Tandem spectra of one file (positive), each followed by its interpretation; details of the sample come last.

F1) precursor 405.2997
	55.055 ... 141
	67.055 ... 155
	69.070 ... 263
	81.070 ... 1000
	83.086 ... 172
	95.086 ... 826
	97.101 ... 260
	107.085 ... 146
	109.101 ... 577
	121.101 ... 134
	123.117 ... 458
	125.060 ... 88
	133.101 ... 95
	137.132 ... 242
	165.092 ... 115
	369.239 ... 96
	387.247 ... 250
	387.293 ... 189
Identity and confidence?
Composition C25H41O4+; not identified further. Eluted at 346 s.
Assigned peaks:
165.092: C10H13O2+
137.132: C10H17+
125.060: C7H9O2+
123.117: C9H15+
109.101: C8H13+
107.085: C8H11+
97.101: C7H13+
95.086: C7H11+
83.086: C6H11+
81.070: C6H9+
69.070: C5H9+
67.055: C5H7+
55.055: C4H7+

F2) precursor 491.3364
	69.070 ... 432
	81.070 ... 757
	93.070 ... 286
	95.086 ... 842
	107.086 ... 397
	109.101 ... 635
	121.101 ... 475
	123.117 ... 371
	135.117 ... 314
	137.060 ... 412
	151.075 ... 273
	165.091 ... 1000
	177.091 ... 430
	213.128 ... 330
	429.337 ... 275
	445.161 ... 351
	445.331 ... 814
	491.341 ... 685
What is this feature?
No confident match or formula. Eluted at 344 s.

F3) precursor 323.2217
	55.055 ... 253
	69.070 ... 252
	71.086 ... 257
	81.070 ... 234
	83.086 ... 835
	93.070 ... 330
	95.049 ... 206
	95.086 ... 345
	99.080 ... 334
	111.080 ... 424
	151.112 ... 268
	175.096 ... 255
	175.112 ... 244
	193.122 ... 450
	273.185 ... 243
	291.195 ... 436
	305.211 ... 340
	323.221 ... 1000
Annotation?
Composition C19H31O4+; not identified further. Eluted at 345 s.
Assigned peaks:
323.221: precursor
305.211: C19H29O3+
291.195: C18H27O3+
273.185: C18H25O2+
193.122: C12H17O2+
175.112: C12H15O+
175.096: C8H15O4+
151.112: C10H15O+
111.080: C7H11O+
99.080: C6H11O+
95.086: C7H11+
95.049: C6H7O+
93.070: C7H9+
83.086: C6H11+
81.070: C6H9+
71.086: C5H11+
69.070: C5H9+
55.055: C4H7+

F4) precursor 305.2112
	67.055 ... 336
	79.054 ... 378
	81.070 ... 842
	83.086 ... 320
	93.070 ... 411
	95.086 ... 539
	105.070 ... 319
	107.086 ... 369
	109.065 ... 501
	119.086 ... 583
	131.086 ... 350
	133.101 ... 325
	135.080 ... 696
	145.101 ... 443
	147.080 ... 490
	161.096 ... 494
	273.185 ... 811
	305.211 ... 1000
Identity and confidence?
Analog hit: FA 18:3;O2 | [M+H-H2O]+ | delta +12.0000 | +C. That gives C19H29O3+. The scaffold is a hypothesis. May be an in-source fragment of F3. Eluted at 345 s.
Assigned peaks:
305.211: precursor
161.096: C11H13O+
147.080: C10H11O+
135.080: C9H11O+
131.086: C10H11+
119.086: C9H11+
109.065: C7H9O+
107.086: C8H11+
105.070: C8H9+
95.086: C7H11+
93.070: C7H9+
83.086: C6H11+
81.070: C6H9+
79.054: C6H7+
67.055: C5H7+

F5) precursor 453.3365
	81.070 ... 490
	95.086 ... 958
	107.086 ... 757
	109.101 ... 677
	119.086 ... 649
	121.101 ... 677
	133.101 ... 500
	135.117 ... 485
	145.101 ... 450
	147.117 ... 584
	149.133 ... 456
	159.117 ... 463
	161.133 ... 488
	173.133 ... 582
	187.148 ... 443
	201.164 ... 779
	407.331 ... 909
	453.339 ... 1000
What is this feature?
Composition C30H45O3+; not identified further. Class: Prenol lipids. Eluted at 345 s.
Assigned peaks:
453.339: precursor
407.331: C29H43O+
201.164: C15H21+
187.148: C14H19+
173.133: C13H17+
161.133: C12H17+
159.117: C12H15+
149.133: C11H17+
119.086: C9H11+
109.101: C8H13+
107.086: C8H11+
95.086: C7H11+
81.070: C6H9+

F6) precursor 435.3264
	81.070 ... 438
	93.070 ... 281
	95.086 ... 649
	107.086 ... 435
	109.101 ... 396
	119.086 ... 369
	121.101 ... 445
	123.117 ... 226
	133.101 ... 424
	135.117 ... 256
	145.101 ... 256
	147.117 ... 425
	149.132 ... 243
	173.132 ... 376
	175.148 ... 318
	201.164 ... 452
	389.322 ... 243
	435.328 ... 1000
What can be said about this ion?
Composition C30H43O2+; not identified further. Class: Prenol lipids. Eluted at 347 s.
Assigned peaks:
435.328: precursor
201.164: C15H21+
175.148: C13H19+
173.132: C13H17+
149.132: C11H17+
123.117: C9H15+
119.086: C9H11+
109.101: C8H13+
107.086: C8H11+
95.086: C7H11+
93.070: C7H9+
81.070: C6H9+

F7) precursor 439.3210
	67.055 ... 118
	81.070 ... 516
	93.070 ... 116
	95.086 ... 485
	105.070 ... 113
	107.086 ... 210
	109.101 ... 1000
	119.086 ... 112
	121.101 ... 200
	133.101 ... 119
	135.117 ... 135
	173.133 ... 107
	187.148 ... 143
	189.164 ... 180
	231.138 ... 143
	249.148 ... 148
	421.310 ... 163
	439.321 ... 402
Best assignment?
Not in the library, but it fragments like a known compound (CC(=CCCC(C)C1CCC2(C)C3=CCC4C(C)(C)C(=O)CCC4(C)C3CCC12C)C(=O)O) offset by -16.0313 = -CH4. That gives C29H42O3 ([M+H]+). The formula is firmer than the structure. Eluted at 347 s.
Assigned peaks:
439.321: precursor
421.310: C29H41O2+
231.138: C15H19O2+
189.164: C14H21+
187.148: C14H19+
173.133: C13H17+
119.086: C9H11+
109.101: C8H13+
107.086: C8H11+
105.070: C8H9+
95.086: C7H11+
93.070: C7H9+
81.070: C6H9+
67.055: C5H7+

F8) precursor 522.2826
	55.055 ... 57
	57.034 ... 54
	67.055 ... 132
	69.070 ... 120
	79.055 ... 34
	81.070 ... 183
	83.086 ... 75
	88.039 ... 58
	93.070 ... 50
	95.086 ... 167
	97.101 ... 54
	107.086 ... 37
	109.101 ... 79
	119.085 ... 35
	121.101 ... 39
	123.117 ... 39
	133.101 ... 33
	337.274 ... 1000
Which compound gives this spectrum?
Composition C24H45NO9P+; not identified further. Class: Glycerophospholipids. Eluted at 348 s.
Assigned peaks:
337.274: C21H37O3+
109.101: C8H13+
97.101: C7H13+
95.086: C7H11+
93.070: C7H9+
88.039: C3H6NO2+
83.086: C6H11+
81.070: C6H9+
69.070: C5H9+
67.055: C5H7+
57.034: C3H5O+
55.055: C4H7+

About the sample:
Source given for the study: environmental samples
MS platform: Q Exactive
Preparation in this study: Extraction in 7:3 MeOH:water (bulk) or 9:1 ethanol:water (swabs), Oasis HLB SPE, Vanquish UHPLC Kinetex C18, Q Exactive positive-mode DDA.
Study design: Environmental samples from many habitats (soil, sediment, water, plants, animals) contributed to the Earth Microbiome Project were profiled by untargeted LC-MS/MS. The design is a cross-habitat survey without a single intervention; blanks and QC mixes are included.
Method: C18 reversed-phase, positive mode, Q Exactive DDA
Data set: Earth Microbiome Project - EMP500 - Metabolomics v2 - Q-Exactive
